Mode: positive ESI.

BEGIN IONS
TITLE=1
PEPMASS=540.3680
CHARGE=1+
120.0804 747 C8H10N+
121.1002 86 C9H13+
166.0859 999 C9H12NO2+
167.0887 126
215.1791 103 C16H23+
225.1636 81 C17H21+
229.1578 162 C16H21O+
248.1281 100 C14H18NO3+
321.2572 266 C24H33+
337.2500 182
339.2668 399 C24H35O+
340.2740 83
504.3465 447 C33H46NO3+
505.3474 123
END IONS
[M+H]+, C33H49NO5, CC(CCC(=O)NC(Cc1ccccc1)C(=O)O)C1CCC2C3CCC4CC(O)CCC4(C)C3CC(O)C12C, Phe-DCA [level 2] The spectrum does not separate it from Phenylalanine conjugated chenodeoxycholic acid (CC(CCC(=O)NC(Cc1ccccc1)C(=O)O)C1CCC2C3C(O)CC4CC(O)CCC4(C)C3CCC12C). Eluted at 6.7 min.

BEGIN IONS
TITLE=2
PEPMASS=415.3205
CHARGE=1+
97.1002 169
145.1003 343 C11H13+
147.1169 213 C11H15+
159.1167 303 C12H15+
161.1325 168 C12H17+
173.1325 160 C13H17+
213.1640 215 C16H21+
227.1789 197 C17H23+
254.2019 179 C19H26+•
255.2115 230
397.3083 999 C27H41O2+
398.3116 371
413.2676 246
413.3029 236
END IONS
trihydroxycholestanoic acid, C27H46O5, [M+H-2H2O]+, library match (level 2). SMILES CC(CCCC(C)C1CCC2C3C(O)CC4CC(O)CCC4(C)C3CC(O)C12C)C(=O)O A positional isomer or stereoisomer could give the same spectrum. Eluted at 6.5 min.

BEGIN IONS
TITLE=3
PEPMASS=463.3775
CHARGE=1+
97.1011 77 C7H13+
149.0961 106 C10H13O+
163.1107 118 C11H15O+
165.0909 999 C10H13O2+
166.0949 101
177.0903 123 C11H13O2+
189.1265 46 C13H17O+
191.1052 61 C12H15O2+
203.1046 150
205.1221 143 C13H17O2+
219.1371 94 C14H19O2+
427.3612 85
428.3635 66
447.2318 68
END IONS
C29H51O4+; most likely C29H50O4 as [M+H]+. No structure assigned. Likely class: Prenol lipids. Confidence 0.97. Eluted at 8.6 min.
Possible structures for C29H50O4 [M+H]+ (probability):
Cc1c(C)c2c(c(C)c1O)CCC(C)(CCCC(C)CCCC(C)(O)CCCC(C)(C)O)O2, p=0.22
Cc1c(C)c2c(c(C)c1O)CCC(C)(CCCC(C)CC(O)CC(C)CCCC(C)(C)O)O2, p=0.05
CC1=C(C)C(=O)C(CCC(C)(O)CCCC(C)CCCC(C)CCCC(C)CO)=C(C)C1=O, p=0.04
something else, p=0.69

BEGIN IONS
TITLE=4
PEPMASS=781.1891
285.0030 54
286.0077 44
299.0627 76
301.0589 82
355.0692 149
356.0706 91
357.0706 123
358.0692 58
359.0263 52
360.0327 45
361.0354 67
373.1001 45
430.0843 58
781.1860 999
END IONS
Unknown. Eluted at 10.2 min.

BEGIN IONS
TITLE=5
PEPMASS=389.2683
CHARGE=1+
145.1007 476 C11H13+
147.1164 999 C11H15+
159.1161 202 C12H15+
161.1323 195 C12H17+
197.1317 170 C15H17+
199.1478 340 C15H19+
211.1476 189 C16H19+
213.1634 315 C16H21+
307.2419 313 C23H31+
325.2522 987 C23H33O+
326.2555 228
335.2363 207 C24H31O+
353.2473 304 C24H33O2+
371.2575 200 C24H35O3+
END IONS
Composition C24H37O4+; not identified further. Confidence 1.00. Eluted at 6.1 min.

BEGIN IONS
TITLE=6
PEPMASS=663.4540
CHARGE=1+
383.1416 156
439.2043 285
440.2151 66
495.2655 999 C30H40O4P+
496.2708 289
497.2731 63
551.3284 560 C34H48O4P+
552.3320 240
607.3920 340
608.3978 116
663.4570 145 precursor
END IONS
Putatively Tris(2,4-di-tert-butylphenyl)phosphate (C42H63O4P, [M+H]+): CC(C)(C)c1ccc(OP(=O)(Oc2ccc(C(C)(C)C)cc2C(C)(C)C)Oc2ccc(C(C)(C)C)cc2C(C)(C)C)c(C(C)(C)C)c1. Eluted at 11.5 min.

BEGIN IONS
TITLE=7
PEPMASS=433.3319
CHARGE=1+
109.1013 371 C8H13+
121.1006 243 C9H13+
133.0999 227 C10H13+
135.1163 233 C10H15+
145.1021 306
147.1172 263 C11H15+
159.1168 307 C12H15+
161.1325 418 C12H17+
199.1464 242
213.1636 270 C16H21+
241.1953 237 C18H25+
379.2983 339 C27H39O+
397.3108 999
398.3156 314
END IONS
trihydroxycholestanoic acid, C27H46O5, [M+H-H2O]+, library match (level 2). SMILES CC(CCCC(C)C1CCC2C3C(O)CC4CC(O)CCC4(C)C3CC(O)C12C)C(=O)O. Eluted at 6.9 min.

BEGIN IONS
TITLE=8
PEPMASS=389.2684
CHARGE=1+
145.1007 572 C11H13+
147.1165 999 C11H15+
159.1164 287 C12H15+
161.1316 259 C12H17+
197.1323 212 C15H17+
199.1472 412 C15H19+
211.1481 224 C16H19+
213.1632 360 C16H21+
307.2410 314 C23H31+
309.2563 205 C23H33+
325.2517 988 C23H33O+
326.2554 242
335.2369 212 C24H31O+
353.2460 280 C24H33O2+
END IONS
Composition C24H37O4+; not identified further. Likely class: Steroids and steroid derivatives. Confidence 1.00. Eluted at 6.1 min.

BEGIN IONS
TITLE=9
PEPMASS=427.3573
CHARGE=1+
137.0957 78 C9H13O+
149.0954 102 C10H13O+
151.0749 48 C9H11O2+
163.1109 123 C11H15O+
165.0908 999 C10H13O2+
166.0938 163
177.0917 82
191.1031 134
203.1053 57 C13H15O2+
203.1433 53 C14H19O+
205.1219 173 C13H17O2+
219.1366 67 C14H19O2+
358.2858 59
427.3512 61 precursor
END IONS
Composition C29H47O2+; not identified further. Confidence 0.94. Eluted at 8.5 min.
Possible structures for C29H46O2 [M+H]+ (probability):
CC(C)=CCCC(C)=CCCC(C)CCCC1(C)CCc2c(C)c(O)c(C)c(C)c2O1, p=0.48
something else, p=0.52

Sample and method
Sample origin: Acinonyx jubatus
Instrument: maXis
Sample metadata: treatment: diet change to new meat diet; method: C18 positive ESI maXis; time: DAY 2; health: healthy; material: feces
Data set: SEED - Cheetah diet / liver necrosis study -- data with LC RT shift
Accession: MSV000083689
